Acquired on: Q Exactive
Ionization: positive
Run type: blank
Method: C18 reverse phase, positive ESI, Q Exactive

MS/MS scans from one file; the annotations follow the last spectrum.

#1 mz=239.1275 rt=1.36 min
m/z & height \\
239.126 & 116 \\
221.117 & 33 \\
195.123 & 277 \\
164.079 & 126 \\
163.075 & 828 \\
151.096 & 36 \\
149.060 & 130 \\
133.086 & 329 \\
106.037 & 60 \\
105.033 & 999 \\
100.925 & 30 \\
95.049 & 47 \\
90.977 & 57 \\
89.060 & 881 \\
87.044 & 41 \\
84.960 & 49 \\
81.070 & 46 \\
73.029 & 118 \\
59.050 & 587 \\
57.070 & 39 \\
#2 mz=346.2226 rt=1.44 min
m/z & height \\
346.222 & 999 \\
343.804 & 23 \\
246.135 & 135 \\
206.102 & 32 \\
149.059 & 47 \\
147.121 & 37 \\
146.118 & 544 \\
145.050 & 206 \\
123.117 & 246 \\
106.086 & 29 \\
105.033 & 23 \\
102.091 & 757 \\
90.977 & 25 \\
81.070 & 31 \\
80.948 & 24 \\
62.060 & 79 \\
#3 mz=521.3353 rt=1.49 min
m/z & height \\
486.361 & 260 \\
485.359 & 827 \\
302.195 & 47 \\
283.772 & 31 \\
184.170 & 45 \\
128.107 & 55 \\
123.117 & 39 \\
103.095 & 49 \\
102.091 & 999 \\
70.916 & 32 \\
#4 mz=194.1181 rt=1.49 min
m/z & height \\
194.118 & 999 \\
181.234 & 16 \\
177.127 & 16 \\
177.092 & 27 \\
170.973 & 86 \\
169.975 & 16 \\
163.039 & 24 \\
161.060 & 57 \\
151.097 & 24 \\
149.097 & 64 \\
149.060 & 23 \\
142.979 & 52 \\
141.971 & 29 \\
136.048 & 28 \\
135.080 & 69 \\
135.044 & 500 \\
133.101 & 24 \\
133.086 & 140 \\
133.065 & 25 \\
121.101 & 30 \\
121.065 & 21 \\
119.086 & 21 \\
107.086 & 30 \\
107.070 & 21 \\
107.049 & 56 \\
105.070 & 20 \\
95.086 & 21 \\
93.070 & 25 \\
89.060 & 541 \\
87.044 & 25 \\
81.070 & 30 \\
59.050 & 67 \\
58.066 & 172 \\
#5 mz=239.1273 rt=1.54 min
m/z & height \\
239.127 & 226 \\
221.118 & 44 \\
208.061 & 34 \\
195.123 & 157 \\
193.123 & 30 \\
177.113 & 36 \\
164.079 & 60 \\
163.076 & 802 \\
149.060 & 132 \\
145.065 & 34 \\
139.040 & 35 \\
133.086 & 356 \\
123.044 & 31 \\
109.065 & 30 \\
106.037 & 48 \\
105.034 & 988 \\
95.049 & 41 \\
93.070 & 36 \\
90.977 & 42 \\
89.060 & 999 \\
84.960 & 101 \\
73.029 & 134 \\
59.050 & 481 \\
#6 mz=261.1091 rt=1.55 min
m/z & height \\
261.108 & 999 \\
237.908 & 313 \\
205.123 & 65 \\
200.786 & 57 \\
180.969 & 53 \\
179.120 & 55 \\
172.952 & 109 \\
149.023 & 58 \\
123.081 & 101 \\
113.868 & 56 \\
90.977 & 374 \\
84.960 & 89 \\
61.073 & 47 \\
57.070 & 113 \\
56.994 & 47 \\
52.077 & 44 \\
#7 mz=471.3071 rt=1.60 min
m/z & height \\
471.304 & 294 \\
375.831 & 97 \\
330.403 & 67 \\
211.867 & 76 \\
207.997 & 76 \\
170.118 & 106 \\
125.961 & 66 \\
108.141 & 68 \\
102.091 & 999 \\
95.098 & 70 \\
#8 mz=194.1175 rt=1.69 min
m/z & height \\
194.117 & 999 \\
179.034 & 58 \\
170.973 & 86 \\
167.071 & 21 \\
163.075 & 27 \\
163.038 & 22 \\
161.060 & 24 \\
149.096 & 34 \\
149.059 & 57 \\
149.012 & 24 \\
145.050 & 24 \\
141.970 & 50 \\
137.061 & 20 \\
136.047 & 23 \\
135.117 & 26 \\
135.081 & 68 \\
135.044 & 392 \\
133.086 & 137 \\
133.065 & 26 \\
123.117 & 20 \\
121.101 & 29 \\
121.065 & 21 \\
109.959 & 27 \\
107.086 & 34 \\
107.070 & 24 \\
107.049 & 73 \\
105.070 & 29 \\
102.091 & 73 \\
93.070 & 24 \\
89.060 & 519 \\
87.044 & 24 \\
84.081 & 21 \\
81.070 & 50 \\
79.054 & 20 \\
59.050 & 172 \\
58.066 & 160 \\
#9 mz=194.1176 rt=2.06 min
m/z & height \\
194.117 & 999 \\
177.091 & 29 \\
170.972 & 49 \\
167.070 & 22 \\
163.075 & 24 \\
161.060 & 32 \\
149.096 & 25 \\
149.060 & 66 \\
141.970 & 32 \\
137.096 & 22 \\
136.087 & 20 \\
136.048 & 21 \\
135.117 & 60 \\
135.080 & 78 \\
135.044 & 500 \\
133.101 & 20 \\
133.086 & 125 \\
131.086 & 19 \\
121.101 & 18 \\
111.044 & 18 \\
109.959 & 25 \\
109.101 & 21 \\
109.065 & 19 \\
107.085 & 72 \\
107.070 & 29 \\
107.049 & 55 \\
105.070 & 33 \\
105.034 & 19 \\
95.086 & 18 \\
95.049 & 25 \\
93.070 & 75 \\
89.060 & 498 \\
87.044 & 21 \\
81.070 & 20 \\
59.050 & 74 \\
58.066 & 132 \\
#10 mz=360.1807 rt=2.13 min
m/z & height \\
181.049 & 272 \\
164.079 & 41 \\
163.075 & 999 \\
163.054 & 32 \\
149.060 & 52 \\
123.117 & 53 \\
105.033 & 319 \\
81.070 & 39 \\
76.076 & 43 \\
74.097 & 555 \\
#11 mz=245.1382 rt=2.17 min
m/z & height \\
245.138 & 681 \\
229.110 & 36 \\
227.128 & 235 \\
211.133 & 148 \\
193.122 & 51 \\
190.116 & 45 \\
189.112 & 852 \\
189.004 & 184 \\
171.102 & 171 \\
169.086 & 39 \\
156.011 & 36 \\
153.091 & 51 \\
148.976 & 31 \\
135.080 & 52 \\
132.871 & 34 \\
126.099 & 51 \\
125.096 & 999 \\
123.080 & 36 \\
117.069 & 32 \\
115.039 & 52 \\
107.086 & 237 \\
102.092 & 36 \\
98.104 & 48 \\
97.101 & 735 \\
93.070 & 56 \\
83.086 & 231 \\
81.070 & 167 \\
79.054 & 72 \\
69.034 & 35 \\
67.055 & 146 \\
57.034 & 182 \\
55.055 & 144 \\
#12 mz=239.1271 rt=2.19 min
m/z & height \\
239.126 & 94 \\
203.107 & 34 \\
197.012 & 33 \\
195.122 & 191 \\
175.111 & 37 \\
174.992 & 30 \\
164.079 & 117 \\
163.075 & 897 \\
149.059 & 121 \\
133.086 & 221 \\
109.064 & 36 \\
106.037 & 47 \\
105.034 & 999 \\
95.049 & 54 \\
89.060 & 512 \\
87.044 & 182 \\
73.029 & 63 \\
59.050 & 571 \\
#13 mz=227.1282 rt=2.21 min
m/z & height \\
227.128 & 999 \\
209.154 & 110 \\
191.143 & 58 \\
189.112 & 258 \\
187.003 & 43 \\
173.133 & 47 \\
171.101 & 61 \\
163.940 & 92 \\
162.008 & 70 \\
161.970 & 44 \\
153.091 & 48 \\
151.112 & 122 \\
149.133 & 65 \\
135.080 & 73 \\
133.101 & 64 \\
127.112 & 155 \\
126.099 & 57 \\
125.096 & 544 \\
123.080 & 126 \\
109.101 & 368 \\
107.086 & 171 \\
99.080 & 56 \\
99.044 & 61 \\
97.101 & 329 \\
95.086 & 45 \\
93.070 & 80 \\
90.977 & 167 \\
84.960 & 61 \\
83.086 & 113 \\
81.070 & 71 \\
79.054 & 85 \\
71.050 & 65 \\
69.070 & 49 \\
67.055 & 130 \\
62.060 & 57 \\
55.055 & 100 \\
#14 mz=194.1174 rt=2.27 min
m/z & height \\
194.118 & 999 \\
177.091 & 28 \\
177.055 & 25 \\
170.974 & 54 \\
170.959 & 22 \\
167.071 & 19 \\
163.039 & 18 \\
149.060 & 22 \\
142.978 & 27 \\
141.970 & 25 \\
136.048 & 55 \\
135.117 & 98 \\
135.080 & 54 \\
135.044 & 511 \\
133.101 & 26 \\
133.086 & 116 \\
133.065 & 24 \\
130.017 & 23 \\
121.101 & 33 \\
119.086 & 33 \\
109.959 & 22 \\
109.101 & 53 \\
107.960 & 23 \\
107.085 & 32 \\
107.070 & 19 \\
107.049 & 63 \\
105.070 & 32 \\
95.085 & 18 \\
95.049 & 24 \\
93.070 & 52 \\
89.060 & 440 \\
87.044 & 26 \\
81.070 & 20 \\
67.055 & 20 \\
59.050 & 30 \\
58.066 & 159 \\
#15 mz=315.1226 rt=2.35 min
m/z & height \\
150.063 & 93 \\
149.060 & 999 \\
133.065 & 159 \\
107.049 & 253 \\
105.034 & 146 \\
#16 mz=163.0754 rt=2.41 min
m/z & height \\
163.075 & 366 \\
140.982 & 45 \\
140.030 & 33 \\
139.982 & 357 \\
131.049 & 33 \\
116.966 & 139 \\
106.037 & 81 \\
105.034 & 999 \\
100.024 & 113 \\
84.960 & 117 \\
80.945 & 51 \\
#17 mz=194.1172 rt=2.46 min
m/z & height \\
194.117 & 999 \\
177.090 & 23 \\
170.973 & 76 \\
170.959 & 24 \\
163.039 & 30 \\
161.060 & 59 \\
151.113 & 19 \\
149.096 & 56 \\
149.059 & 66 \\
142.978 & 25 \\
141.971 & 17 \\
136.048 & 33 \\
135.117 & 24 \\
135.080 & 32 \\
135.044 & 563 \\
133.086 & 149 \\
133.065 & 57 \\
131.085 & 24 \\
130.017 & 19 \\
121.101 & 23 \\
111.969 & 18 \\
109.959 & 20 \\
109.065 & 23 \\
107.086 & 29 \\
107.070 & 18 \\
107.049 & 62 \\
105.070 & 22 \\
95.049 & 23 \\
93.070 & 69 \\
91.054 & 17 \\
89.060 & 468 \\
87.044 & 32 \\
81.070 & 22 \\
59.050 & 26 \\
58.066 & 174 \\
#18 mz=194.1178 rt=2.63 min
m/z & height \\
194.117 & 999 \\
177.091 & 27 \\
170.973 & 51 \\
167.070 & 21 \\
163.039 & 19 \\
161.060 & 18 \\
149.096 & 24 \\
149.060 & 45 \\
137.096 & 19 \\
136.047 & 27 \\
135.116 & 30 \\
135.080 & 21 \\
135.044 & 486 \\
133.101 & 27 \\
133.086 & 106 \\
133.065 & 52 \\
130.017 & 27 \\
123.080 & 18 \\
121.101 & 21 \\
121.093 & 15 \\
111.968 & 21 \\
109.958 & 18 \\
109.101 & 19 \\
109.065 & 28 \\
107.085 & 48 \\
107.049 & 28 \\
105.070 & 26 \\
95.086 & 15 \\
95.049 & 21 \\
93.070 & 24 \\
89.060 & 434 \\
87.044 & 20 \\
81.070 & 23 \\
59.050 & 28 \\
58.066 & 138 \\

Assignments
1 (239.1275): Ion C13H19O4+, likely [M+H]+ of C13H18O4; structure open.
Possible structures for C13H18O4 [M+H]+ (probability): 2-[2-(2-methoxyethoxy)ethoxy]-1-phenylethanone, COCCOCCOCC(=O)c1ccccc1 14% | 1-(2-hydroxypropoxy)propan-2-yl benzoate, CC(O)COCC(C)OC(=O)c1ccccc1 9% | none of these 77%
Peak formulas, by exact mass: 59.050 C3H7O+ (C10H12O3 lost) | 73.029 C3H5O2+ (C10H14O2 lost) | 81.070 C6H9+ (C7H10O4 lost) | 87.044 C4H7O2+ (C9H12O2 lost) | 89.060 C4H9O2+ (C9H10O2 lost) | 95.049 C6H7O+ (C7H12O3 lost) | 105.033 C7H5O+ (C6H14O3 lost) | 133.086 C6H13O3+ (C7H6O lost) | 149.060 C9H9O2+ (C4H10O2 lost) | 163.075 C10H11O2+ (C3H8O2 lost) | 239.126 precursor
2 (346.2226): Ion C17H32NO6+, likely [M+H]+ of C17H31NO6; structure open.
Possible structures for C17H31NO6 [M+H]+ (probability): CC1(C)CC(O)CC(C)(C)N1CCOCCOC(=O)CCC(=O)O (in silico) 15% | none of these 85%
Peak formulas, by exact mass: 62.060 C2H8NO+ | 81.070 C6H9+ | 102.091 C5H12NO+ | 123.117 C9H15+ | 145.050 C6H9O4+ | 146.118 C7H16NO2+ | 149.059 C9H9O2+ (C8H23NO4 lost) | 206.102 C8H16NO5+ (C9H16O lost) | 246.135 C11H20NO5+ (C6H12O lost) | 346.222 precursor
3 (521.3353): Not annotated.
4 (194.1181): Composition C11H16NO2+; not identified further.
Possible structures for C11H16NO2 [M]+ (probability): (4-carboxyphenyl)methyl-trimethylazanium, C[N+](C)(C)Cc1ccc(C(=O)O)cc1 15% | none of these 85%
Peak formulas, by exact mass: 58.066 C3H8N+ (C8H8O2 lost) | 59.050 C3H7O+ (C8H9NO lost) | 81.070 C6H9+ (C5H7NO2 lost) | 87.044 C4H7O2+ (C7H9N lost) | 93.070 C7H9+ (C4H7NO2 lost) | 107.049 C7H7O+ (C4H9NO lost) | 107.086 C8H11+ (C3H5NO2 lost) | 121.101 C9H13+ (C2H3NO2 lost) | 133.065 C9H9O+ (C2H7NO lost) | 133.101 C10H13+ (CH3NO2 lost) | 135.044 C8H7O2+ (C3H9N lost) | 135.080 C9H11O+ (C2H5NO lost) | 149.060 C9H9O2+ (C2H7N lost) | 149.097 C10H13O+ (CH3NO lost) | 177.092 C11H13O2+ (NH3 lost) | 194.118 precursor
5 (239.1273): Ion C13H19O4+, likely [M+H]+ of C13H18O4; structure open.
Possible structures for C13H18O4 [M+H]+ (probability): 2-[2-(2-methoxyethoxy)ethoxy]-1-phenylethanone, COCCOCCOCC(=O)c1ccccc1 14% | 1-(2-hydroxypropoxy)propan-2-yl benzoate, CC(O)COCC(C)OC(=O)c1ccccc1 9% | none of these 77%
Peak formulas, by exact mass: 59.050 C3H7O+ (C10H12O3 lost) | 73.029 C3H5O2+ (C10H14O2 lost) | 89.060 C4H9O2+ (C9H10O2 lost) | 95.049 C6H7O+ (C7H12O3 lost) | 105.034 C7H5O+ (C6H14O3 lost) | 133.086 C6H13O3+ (C7H6O lost) | 149.060 C9H9O2+ (C4H10O2 lost) | 163.076 C10H11O2+ (C3H8O2 lost) | 221.118 C13H17O3+ (H2O lost) | 239.127 precursor
6 (261.1091): No confident match or formula.
7 (471.3071): Unknown.
8 (194.1175): Composition C11H16NO2+; not identified further.
Possible structures for C11H16NO2 [M]+ (probability): (4-carboxyphenyl)methyl-trimethylazanium, C[N+](C)(C)Cc1ccc(C(=O)O)cc1 15% | none of these 85%
Peak formulas, by exact mass: 58.066 C3H8N+ (C8H8O2 lost) | 59.050 C3H7O+ (C8H9NO lost) | 81.070 C6H9+ (C5H7NO2 lost) | 84.081 C5H10N+ (C6H6O2 lost) | 87.044 C4H7O2+ (C7H9N lost) | 93.070 C7H9+ (C4H7NO2 lost) | 102.091 C5H12NO+ (C6H4O lost) | 105.070 C8H9+ (C3H7NO2 lost) | 107.049 C7H7O+ (C4H9NO lost) | 107.086 C8H11+ (C3H5NO2 lost) | 121.065 C8H9O+ (C3H7NO lost) | 121.101 C9H13+ (C2H3NO2 lost) | 133.065 C9H9O+ (C2H7NO lost) | 135.044 C8H7O2+ (C3H9N lost) | 135.081 C9H11O+ (C2H5NO lost) | 135.117 C10H15+ (CHNO2 lost) | 149.059 C9H9O2+ (C2H7N lost) | 149.096 C10H13O+ (CH3NO lost) | 163.075 C10H11O2+ (CH5N lost) | 194.117 precursor
9 (194.1176): Composition C11H16NO2+; not identified further.
Possible structures for C11H16NO2 [M]+ (probability): (4-carboxyphenyl)methyl-trimethylazanium, C[N+](C)(C)Cc1ccc(C(=O)O)cc1 15% | none of these 85%
Peak formulas, by exact mass: 58.066 C3H8N+ (C8H8O2 lost) | 59.050 C3H7O+ (C8H9NO lost) | 87.044 C4H7O2+ (C7H9N lost) | 93.070 C7H9+ (C4H7NO2 lost) | 95.049 C6H7O+ (C5H9NO lost) | 105.070 C8H9+ (C3H7NO2 lost) | 107.049 C7H7O+ (C4H9NO lost) | 107.085 C8H11+ (C3H5NO2 lost) | 109.101 C8H13+ (C3H3NO2 lost) | 133.101 C10H13+ (CH3NO2 lost) | 135.044 C8H7O2+ (C3H9N lost) | 135.080 C9H11O+ (C2H5NO lost) | 135.117 C10H15+ (CHNO2 lost) | 137.096 C9H13O+ (C2H3NO lost) | 149.060 C9H9O2+ (C2H7N lost) | 149.096 C10H13O+ (CH3NO lost) | 163.075 C10H11O2+ (CH5N lost) | 177.091 C11H13O2+ (NH3 lost) | 194.117 precursor
10 (360.1807): Composition C20H26NO5+; not identified further. Likely class: Benzene and substituted derivatives.
Peak formulas, by exact mass: 105.033 C7H5O+ | 123.117 C9H15+ | 149.060 C9H9O2+ | 163.075 C10H11O2+ (C10H15NO3 lost) | 181.049 C9H9O4+ (C11H17NO lost)
11 (245.1382): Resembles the [M+H]+ spectrum of Diethyl 2-methyl-3-oxosuccinate (CCOC(=O)C(=O)C(C)C(=O)OCC, m/z 203.0914); the precursor differs by +C3H6. Formula C12H20O5, [M+H]+. The link is tentative.
Peak formulas, by exact mass: 55.055 C4H7+ (C8H14O5 lost) | 57.034 C3H5O+ (C9H16O4 lost) | 67.055 C5H7+ (C7H14O5 lost) | 69.034 C4H5O+ (C8H16O4 lost) | 79.054 C6H7+ (C6H14O5 lost) | 81.070 C6H9+ (C6H12O5 lost) | 83.086 C6H11+ (C6H10O5 lost) | 93.070 C7H9+ (C5H12O5 lost) | 97.101 C7H13+ (C5H8O5 lost) | 107.086 C8H11+ (C4H10O5 lost) | 125.096 C8H13O+ (C4H8O4 lost) | 135.080 C9H11O+ (C3H10O4 lost) | 153.091 C9H13O2+ (C3H8O3 lost) | 171.102 C9H15O3+ (C3H6O2 lost) | 189.112 C9H17O4+ (C3H4O lost) | 245.138 precursor
12 (239.1271): Ion C13H19O4+, likely [M+H]+ of C13H18O4; structure open.
Possible structures for C13H18O4 [M+H]+ (probability): 2-[2-(2-methoxyethoxy)ethoxy]-1-phenylethanone, COCCOCCOCC(=O)c1ccccc1 14% | 1-(2-hydroxypropoxy)propan-2-yl benzoate, CC(O)COCC(C)OC(=O)c1ccccc1 9% | none of these 77%
Peak formulas, by exact mass: 59.050 C3H7O+ (C10H12O3 lost) | 73.029 C3H5O2+ (C10H14O2 lost) | 87.044 C4H7O2+ (C9H12O2 lost) | 89.060 C4H9O2+ (C9H10O2 lost) | 95.049 C6H7O+ (C7H12O3 lost) | 105.034 C7H5O+ (C6H14O3 lost) | 133.086 C6H13O3+ (C7H6O lost) | 149.059 C9H9O2+ (C4H10O2 lost) | 163.075 C10H11O2+ (C3H8O2 lost) | 239.126 precursor
13 (227.1282): Composition C12H19O4+; not identified further. May be an in-source fragment.
Peak formulas, by exact mass: 55.055 C4H7+ (C8H12O4 lost) | 67.055 C5H7+ (C7H12O4 lost) | 69.070 C5H9+ (C7H10O4 lost) | 71.050 C4H7O+ (C8H12O3 lost) | 79.054 C6H7+ (C6H12O4 lost) | 81.070 C6H9+ (C6H10O4 lost) | 83.086 C6H11+ (C6H8O4 lost) | 93.070 C7H9+ (C5H10O4 lost) | 95.086 C7H11+ (C5H8O4 lost) | 97.101 C7H13+ (C5H6O4 lost) | 99.044 C5H7O2+ (C7H12O2 lost) | 99.080 C6H11O+ (C6H8O3 lost) | 107.086 C8H11+ (C4H8O4 lost) | 109.101 C8H13+ (C4H6O4 lost) | 123.080 C8H11O+ (C4H8O3 lost) | 125.096 C8H13O+ (C4H6O3 lost) | 127.112 C8H15O+ (C4H4O3 lost) | 133.101 C10H13+ (C2H6O4 lost) | 135.080 C9H11O+ (C3H8O3 lost) | 149.133 C11H17+ (CH2O4 lost) | 151.112 C10H15O+ (C2H4O3 lost) | 153.091 C9H13O2+ (C3H6O2 lost) | 171.101 C9H15O3+ (C3H4O lost) | 189.112 C9H17O4+ (C3H2 lost) | 227.128 precursor
14 (194.1174): Composition C11H16NO2+; not identified further.
Possible structures for C11H16NO2 [M]+ (probability): (4-carboxyphenyl)methyl-trimethylazanium, C[N+](C)(C)Cc1ccc(C(=O)O)cc1 15% | none of these 85%
Peak formulas, by exact mass: 58.066 C3H8N+ (C8H8O2 lost) | 59.050 C3H7O+ (C8H9NO lost) | 87.044 C4H7O2+ (C7H9N lost) | 93.070 C7H9+ (C4H7NO2 lost) | 95.049 C6H7O+ (C5H9NO lost) | 105.070 C8H9+ (C3H7NO2 lost) | 107.049 C7H7O+ (C4H9NO lost) | 107.085 C8H11+ (C3H5NO2 lost) | 109.101 C8H13+ (C3H3NO2 lost) | 119.086 C9H11+ (C2H5NO2 lost) | 121.101 C9H13+ (C2H3NO2 lost) | 133.065 C9H9O+ (C2H7NO lost) | 133.101 C10H13+ (CH3NO2 lost) | 135.044 C8H7O2+ (C3H9N lost) | 135.080 C9H11O+ (C2H5NO lost) | 135.117 C10H15+ (CHNO2 lost) | 149.060 C9H9O2+ (C2H7N lost) | 177.091 C11H13O2+ (NH3 lost) | 194.118 precursor
15 (315.1226): Best structure, with high confidence: Diethylene glycol dibenzoate, O=C(OCCOCCOC(=O)c1ccccc1)c1ccccc1 (C18H18O5, [M+H]+).
Possible structures for C18H18O5 [M+H]+ (probability): Diethylene glycol dibenzoate, O=C(OCCOCCOC(=O)c1ccccc1)c1ccccc1 91% | none of these 9%
Peak formulas, by exact mass: 105.034 C7H5O+ benzoyl | 107.049 C7H7O+ (*C(=O)c1ccccc1) | 133.065 C9H9O+ (C9H10O4 lost) | 149.060 C9H9O2+ (*CCOC(=O)c1ccccc1)
16 (163.0754): Composition C10H11O2+; not identified further.
Possible structures (probability): Benzoylacetone, CC(=O)CC(=O)c1ccccc1 as [M+H]+ 30% | 2-hydroxypropyl benzoate, CC(O)COC(=O)c1ccccc1 as [M+H-H2O]+ 4% | none of these 66%
Peak formulas, by exact mass: 105.034 C7H5O+ (C3H6O lost) | 163.075 precursor
17 (194.1172): Composition C11H16NO2+; not identified further.
Possible structures for C11H16NO2 [M]+ (probability): (4-carboxyphenyl)methyl-trimethylazanium, C[N+](C)(C)Cc1ccc(C(=O)O)cc1 15% | none of these 85%
Peak formulas, by exact mass: 58.066 C3H8N+ (C8H8O2 lost) | 59.050 C3H7O+ (C8H9NO lost) | 87.044 C4H7O2+ (C7H9N lost) | 93.070 C7H9+ (C4H7NO2 lost) | 95.049 C6H7O+ (C5H9NO lost) | 107.049 C7H7O+ (C4H9NO lost) | 107.086 C8H11+ (C3H5NO2 lost) | 109.065 C7H9O+ (C4H7NO lost) | 121.101 C9H13+ (C2H3NO2 lost) | 131.085 C10H11+ (CH5NO2 lost) | 133.065 C9H9O+ (C2H7NO lost) | 135.044 C8H7O2+ (C3H9N lost) | 135.080 C9H11O+ (C2H5NO lost) | 135.117 C10H15+ (CHNO2 lost) | 149.059 C9H9O2+ (C2H7N lost) | 149.096 C10H13O+ (CH3NO lost) | 177.090 C11H13O2+ (NH3 lost) | 194.117 precursor
18 (194.1178): Composition C11H16NO2+; not identified further.
Possible structures for C11H16NO2 [M]+ (probability): (4-carboxyphenyl)methyl-trimethylazanium, C[N+](C)(C)Cc1ccc(C(=O)O)cc1 15% | none of these 85%
Peak formulas, by exact mass: 58.066 C3H8N+ (C8H8O2 lost) | 59.050 C3H7O+ (C8H9NO lost) | 81.070 C6H9+ (C5H7NO2 lost) | 87.044 C4H7O2+ (C7H9N lost) | 93.070 C7H9+ (C4H7NO2 lost) | 95.049 C6H7O+ (C5H9NO lost) | 105.070 C8H9+ (C3H7NO2 lost) | 107.049 C7H7O+ (C4H9NO lost) | 107.085 C8H11+ (C3H5NO2 lost) | 109.065 C7H9O+ (C4H7NO lost) | 121.101 C9H13+ (C2H3NO2 lost) | 133.065 C9H9O+ (C2H7NO lost) | 133.101 C10H13+ (CH3NO2 lost) | 135.044 C8H7O2+ (C3H9N lost) | 135.080 C9H11O+ (C2H5NO lost) | 135.116 C10H15+ (CHNO2 lost) | 149.060 C9H9O2+ (C2H7N lost) | 149.096 C10H13O+ (CH3NO lost) | 177.091 C11H13O2+ (NH3 lost) | 194.117 precursor
